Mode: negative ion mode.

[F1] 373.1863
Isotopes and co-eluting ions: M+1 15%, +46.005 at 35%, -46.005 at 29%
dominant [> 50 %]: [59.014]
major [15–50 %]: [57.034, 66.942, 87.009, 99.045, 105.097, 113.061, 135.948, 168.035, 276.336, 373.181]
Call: Composition C18H29O8-; not identified further. Estimated probability 0.98. Elutes at 15.3 min. CE 30.
Annotated peaks: m/z 57.034 C3H5O-; m/z 59.014 C2H3O2-; m/z 87.009 C3H3O3-; m/z 99.045 C5H7O2-; m/z 113.061 C6H9O2-

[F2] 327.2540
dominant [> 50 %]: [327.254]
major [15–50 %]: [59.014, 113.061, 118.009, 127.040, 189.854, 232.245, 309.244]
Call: Composition C19H35O4-; not identified further. Estimated probability 0.99. Elutes at 15.3 min. CE 30.
Annotated peaks: m/z 59.014 C2H3O2-; m/z 113.061 C6H9O2-; m/z 127.040 C6H7O3-; m/z 309.244 C19H33O3- (H2O lost); m/z 327.254 precursor

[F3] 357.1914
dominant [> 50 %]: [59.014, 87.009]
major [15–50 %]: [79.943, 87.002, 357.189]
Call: Composition C18H29O7-; not identified further. Estimated probability 0.90. Elutes at 15.3 min. CE 30.
Annotated peaks: m/z 59.014 C2H3O2-; m/z 87.009 C3H3O3-; m/z 357.189 precursor

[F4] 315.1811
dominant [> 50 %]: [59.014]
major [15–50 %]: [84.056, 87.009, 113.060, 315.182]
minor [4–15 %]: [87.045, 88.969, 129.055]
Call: Composition C16H27O6-; not identified further. Estimated probability 0.99. Elutes at 15.3 min. CE 30.
Annotated peaks: m/z 59.014 C2H3O2-; m/z 87.009 C3H3O3-; m/z 87.045 C4H7O2-; m/z 113.060 C6H9O2-; m/z 129.055 C6H9O3-; m/z 315.182 precursor

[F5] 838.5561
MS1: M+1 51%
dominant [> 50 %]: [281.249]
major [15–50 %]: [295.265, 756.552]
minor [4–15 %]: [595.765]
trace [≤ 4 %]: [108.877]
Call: Not annotated. Elutes at 15.4 min. CE 30.

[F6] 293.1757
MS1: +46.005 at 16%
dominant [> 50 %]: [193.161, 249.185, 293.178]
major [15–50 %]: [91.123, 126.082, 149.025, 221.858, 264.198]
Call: No annotation. Elutes at 15.3 min. CE 30.

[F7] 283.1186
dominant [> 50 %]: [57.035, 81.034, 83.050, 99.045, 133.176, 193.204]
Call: Composition C14H19O6-; not identified further. Estimated probability 0.99. Elutes at 15.3 min. CE 30.
Ranked candidates for C14H20O6 [M-H]-: Clonostachydiol, CC1CCC(O)C=CC(=O)OC(C)C(O)C=CC(=O)O1, p=18%; 10-epi-colletodiol, CC1CC=CC(=O)OC(C)CC(O)C(O)C=CC(=O)O1, p=4%; something else, p=78%
Annotated peaks: m/z 57.035 C3H5O-; m/z 81.034 C5H5O-; m/z 83.050 C5H7O-; m/z 99.045 C5H7O2-

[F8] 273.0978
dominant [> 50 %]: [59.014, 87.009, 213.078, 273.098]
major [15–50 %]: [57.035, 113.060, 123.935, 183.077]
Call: Composition C12H17O7-; not identified further. Estimated probability 0.99. Elutes at 15.3 min. CE 30.
Annotated peaks: m/z 57.035 C3H5O-; m/z 59.014 C2H3O2-; m/z 87.009 C3H3O3-; m/z 113.060 C6H9O2-; m/z 273.098 precursor

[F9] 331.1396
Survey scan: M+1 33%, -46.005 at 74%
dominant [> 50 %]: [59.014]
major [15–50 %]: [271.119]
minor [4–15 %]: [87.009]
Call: Composition C15H23O8-; not identified further. Estimated probability 0.99. Elutes at 15.4 min. CE 30.
Annotated peaks: m/z 59.014 C2H3O2-; m/z 87.009 C3H3O3-; m/z 271.119 C13H19O6- (C2H4O2 lost)

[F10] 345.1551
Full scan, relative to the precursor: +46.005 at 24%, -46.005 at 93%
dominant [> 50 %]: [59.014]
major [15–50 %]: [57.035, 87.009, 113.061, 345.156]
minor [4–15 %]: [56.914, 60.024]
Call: Composition C16H25O8-; not identified further. Estimated probability 0.97. Elutes at 15.3 min. CE 30.
Annotated peaks: m/z 57.035 C3H5O-; m/z 59.014 C2H3O2-; m/z 87.009 C3H3O3-; m/z 113.061 C6H9O2-; m/z 345.156 precursor

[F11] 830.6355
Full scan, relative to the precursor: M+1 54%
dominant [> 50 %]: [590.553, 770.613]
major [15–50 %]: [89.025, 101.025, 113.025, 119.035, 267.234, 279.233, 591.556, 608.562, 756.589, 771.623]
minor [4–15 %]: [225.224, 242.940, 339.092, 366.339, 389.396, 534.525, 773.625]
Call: Ion C46H88NO11-, likely [M+CH3COO]- of C44H85NO9; structure open. Class: Fatty Acyls. Estimated probability 0.97. Elutes at 15.4 min. CE 30.
Annotated peaks: m/z 89.025 C3H5O3-; m/z 101.025 C4H5O3-; m/z 113.025 C5H5O3-; m/z 119.035 C4H7O4-; m/z 279.233 C18H31O2-; m/z 366.339 C23H44NO2-; m/z 534.525 C35H68NO2-; m/z 590.553 C38H72NO3-; m/z 608.562 C38H74NO4-; m/z 770.613 C44H84NO9- (C2H4O2 lost)

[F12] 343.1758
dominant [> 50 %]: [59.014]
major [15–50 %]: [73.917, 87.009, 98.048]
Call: Composition C17H27O7-; not identified further. Estimated probability 0.93. Elutes at 15.3 min. CE 30.
Annotated peaks: m/z 59.014 C2H3O2-; m/z 87.009 C3H3O3-

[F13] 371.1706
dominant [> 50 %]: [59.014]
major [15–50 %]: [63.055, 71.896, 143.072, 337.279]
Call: Composition C18H27O8-; not identified further. Estimated probability 0.96. Elutes at 15.3 min. CE 30.
Annotated peaks: m/z 59.014 C2H3O2-; m/z 143.072 C7H11O3-

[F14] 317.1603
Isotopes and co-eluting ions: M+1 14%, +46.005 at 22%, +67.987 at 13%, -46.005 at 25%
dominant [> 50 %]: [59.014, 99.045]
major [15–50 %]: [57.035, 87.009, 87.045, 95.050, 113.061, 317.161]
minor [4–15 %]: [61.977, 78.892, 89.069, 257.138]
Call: Composition C15H25O7-; not identified further. Estimated probability 0.92. Elutes at 15.3 min. CE 30.
Annotated peaks: m/z 57.035 C3H5O-; m/z 59.014 C2H3O2-; m/z 87.009 C3H3O3-; m/z 87.045 C4H7O2-; m/z 95.050 C6H7O-; m/z 99.045 C5H7O2-; m/z 113.061 C6H9O2-; m/z 317.161 precursor

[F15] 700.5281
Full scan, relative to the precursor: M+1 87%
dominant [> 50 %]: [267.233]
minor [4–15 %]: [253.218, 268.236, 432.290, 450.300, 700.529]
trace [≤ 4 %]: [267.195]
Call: Ion C39H75NO7P-, likely [M-H]- of C39H76NO7P; structure open. Estimated probability 0.99. Elutes at 15.3 min. CE 30.
Annotated peaks: m/z 253.218 C16H29O2-; m/z 267.233 C17H31O2-; m/z 450.300 C22H45NO6P-; m/z 700.529 precursor

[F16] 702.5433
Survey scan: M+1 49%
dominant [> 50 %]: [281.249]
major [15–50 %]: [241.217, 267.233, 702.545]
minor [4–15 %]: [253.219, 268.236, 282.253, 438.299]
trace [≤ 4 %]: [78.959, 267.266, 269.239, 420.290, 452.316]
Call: Composition C39H77NO7P-; not identified further. Estimated probability 1.00. Elutes at 15.3 min. CE 30.
Annotated peaks: m/z 241.217 C15H29O2-; m/z 267.233 C17H31O2-; m/z 281.249 C18H33O2-; m/z 438.299 C21H45NO6P-; m/z 702.545 precursor

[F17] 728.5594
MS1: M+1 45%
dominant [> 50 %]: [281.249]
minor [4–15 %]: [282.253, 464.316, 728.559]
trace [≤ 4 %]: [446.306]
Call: Ion C41H79NO7P-, likely [M-H]- of C41H80NO7P; structure open. Estimated probability 0.99. Elutes at 15.3 min. CE 30.
Annotated peaks: m/z 281.249 C18H33O2-; m/z 728.559 precursor

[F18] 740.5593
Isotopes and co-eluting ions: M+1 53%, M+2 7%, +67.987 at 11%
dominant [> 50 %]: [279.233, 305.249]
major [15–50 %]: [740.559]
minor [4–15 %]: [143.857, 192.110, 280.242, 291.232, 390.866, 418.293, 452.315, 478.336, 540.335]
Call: Ion C42H79NO7P-, likely [M-H]- of C42H80NO7P; structure open. Estimated probability 0.96. Elutes at 15.4 min. CE 30.
Annotated peaks: m/z 279.233 C18H31O2-; m/z 291.232 C19H31O2-; m/z 305.249 C20H33O2-; m/z 452.315 C22H47NO6P-; m/z 740.559 precursor

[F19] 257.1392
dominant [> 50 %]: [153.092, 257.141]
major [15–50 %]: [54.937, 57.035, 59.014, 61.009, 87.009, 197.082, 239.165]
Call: Composition C13H21O5-; not identified further. Estimated probability 1.00. Elutes at 15.3 min. CE 30.
Annotated peaks: m/z 57.035 C3H5O-; m/z 59.014 C2H3O2-; m/z 87.009 C3H3O3-; m/z 153.092 C9H13O2-; m/z 197.082 C10H13O4- (C3H8O lost); m/z 257.141 precursor

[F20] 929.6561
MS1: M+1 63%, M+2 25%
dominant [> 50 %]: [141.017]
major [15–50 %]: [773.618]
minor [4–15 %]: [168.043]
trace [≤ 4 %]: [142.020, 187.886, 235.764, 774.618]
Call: Unassigned. Elutes at 15.3 min. CE 30.

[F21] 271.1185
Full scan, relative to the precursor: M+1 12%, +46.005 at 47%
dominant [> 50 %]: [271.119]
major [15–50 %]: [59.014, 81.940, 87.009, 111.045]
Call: Composition C13H19O6-; not identified further. Estimated probability 0.95. Elutes at 15.3 min. CE 30.
Annotated peaks: m/z 59.014 C2H3O2-; m/z 87.009 C3H3O3-; m/z 111.045 C6H7O2-; m/z 271.119 precursor

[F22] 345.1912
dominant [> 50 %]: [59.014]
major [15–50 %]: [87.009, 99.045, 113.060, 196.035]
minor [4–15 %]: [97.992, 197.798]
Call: Composition C17H29O7-; not identified further. Estimated probability 0.98. Elutes at 15.3 min. CE 30.
Annotated peaks: m/z 59.014 C2H3O2-; m/z 87.009 C3H3O3-; m/z 99.045 C5H7O2-; m/z 113.060 C6H9O2-

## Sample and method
Organism or sample type: Caenorhabditis elegans
Acquired on: Thermo Orbitrap ID-X Tribrid
Time: day 1 adult
Method: negative mode lipidomics, C18
Medium: NGM plates with OP50, 51 mM NaCl
Genotype: osm-8(dr170) mutant
Material: whole worms (day 1 adults)
Run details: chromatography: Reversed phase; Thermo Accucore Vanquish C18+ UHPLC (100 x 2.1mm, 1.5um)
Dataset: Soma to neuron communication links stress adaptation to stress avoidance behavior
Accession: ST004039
